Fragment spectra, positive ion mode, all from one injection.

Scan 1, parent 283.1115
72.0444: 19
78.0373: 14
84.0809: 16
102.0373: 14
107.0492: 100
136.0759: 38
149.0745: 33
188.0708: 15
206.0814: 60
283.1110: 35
Ion formula C13H19N2O3S+; adduct and structure open. Eluted at 261 s.
Peak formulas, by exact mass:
m/z 72.0444 C3H6NO+
m/z 78.0373 C2H8NS+
m/z 84.0809 C5H10N+ loss of C8H9NO3S
m/z 102.0373 C4H8NS+ loss of C9H11NO3
m/z 107.0492 C7H7O+ loss of C6H12N2O2S
m/z 136.0759 C8H10NO+ loss of C5H9NO2S
m/z 149.0745 C5H13N2OS+ loss of C8H6O2
m/z 188.0708 C11H10NO2+ loss of C2H9NOS
m/z 206.0814 C11H12NO3+ loss of C2H7NS
m/z 283.1110 precursor

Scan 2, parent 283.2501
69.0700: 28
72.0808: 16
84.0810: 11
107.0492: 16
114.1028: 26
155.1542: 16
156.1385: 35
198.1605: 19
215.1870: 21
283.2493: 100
C15H31N4O+; most likely C15H30N4O as [M+H]+. No structure assigned. Eluted at 269 s.
Possible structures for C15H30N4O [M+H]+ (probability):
CC(C)=CCNC(=N)NCCCCNC(=O)CC(C)C (in silico) (0.12)
none of these (0.88)
Peak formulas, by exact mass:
m/z 69.0700 C5H9+
m/z 72.0808 C4H10N+
m/z 84.0810 C5H10N+ loss of C10H21N3O
m/z 107.0492 C7H7O+ loss of C8H24N4
m/z 114.1028 C5H12N3+ loss of C10H19NO
m/z 155.1542 C9H19N2+ loss of C6H12N2O
m/z 156.1385 C9H18NO+ loss of C6H13N3
m/z 198.1605 C10H20N3O+ loss of C5H11N
m/z 215.1870 C10H23N4O+ loss of C5H8
m/z 283.2493 precursor

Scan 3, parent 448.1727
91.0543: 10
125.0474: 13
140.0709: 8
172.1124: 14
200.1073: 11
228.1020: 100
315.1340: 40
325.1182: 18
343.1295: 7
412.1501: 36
C21H26N3O8+ fits the precursor and fragments; [M+H]+ of C21H25N3O8. Structure not assigned. Eluted at 274 s.
Peak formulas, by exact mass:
m/z 91.0543 C7H7+
m/z 125.0474 C6H7NO2+•
m/z 140.0709 C7H10NO2+
m/z 172.1124 C12H14N+
m/z 200.1073 C13H14NO+
m/z 228.1020 C14H14NO2+
m/z 315.1340 C17H19N2O4+ loss of C4H7NO4
m/z 325.1182 C18H17N2O4+ loss of C3H9NO4
m/z 343.1295 C18H19N2O5+ loss of C3H7NO3
m/z 412.1501 C21H22N3O6+ loss of 2 H2O

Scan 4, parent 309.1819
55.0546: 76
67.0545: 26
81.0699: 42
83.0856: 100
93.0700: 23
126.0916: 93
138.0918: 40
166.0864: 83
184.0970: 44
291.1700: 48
Ion formula probably C16H25N2O4+. Eluted at 267 s.
Peak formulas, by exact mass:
m/z 55.0546 C4H7+
m/z 67.0545 C5H7+
m/z 81.0699 C6H9+
m/z 83.0856 C6H11+
m/z 93.0700 C7H9+
m/z 126.0916 C7H12NO+ loss of C9H13NO3
m/z 138.0918 C8H12NO+ loss of C8H13NO3
m/z 166.0864 C9H12NO2+ loss of C7H13NO2
m/z 184.0970 C9H14NO3+ loss of C7H11NO
m/z 291.1700 C16H23N2O3+ loss of H2O

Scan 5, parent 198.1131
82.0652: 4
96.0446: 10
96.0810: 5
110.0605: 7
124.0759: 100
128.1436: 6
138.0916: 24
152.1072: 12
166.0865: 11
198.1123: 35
C10H16NO3+; most likely C10H15NO3 as [M+H]+. No structure assigned. Eluted at 268 s.
Peak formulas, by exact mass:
m/z 82.0652 C5H8N+ loss of C5H8O3
m/z 96.0446 C5H6NO+ loss of C5H10O2
m/z 96.0810 C6H10N+ loss of C4H6O3
m/z 110.0605 C6H8NO+ loss of C4H8O2
m/z 124.0759 C7H10NO+ loss of C3H6O2
m/z 138.0916 C8H12NO+ loss of C2H4O2
m/z 152.1072 C9H14NO+ loss of CH2O2
m/z 166.0865 C9H12NO2+ loss of CH4O
m/z 198.1123 precursor

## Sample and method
Source: Mus musculus
Acquired on: Q Exactive
Material: feces
Method: Q Exactive
Strain: C57BL/6J
Data set: Hyperglycemic Gut Antibiotic Resilience
Keywords: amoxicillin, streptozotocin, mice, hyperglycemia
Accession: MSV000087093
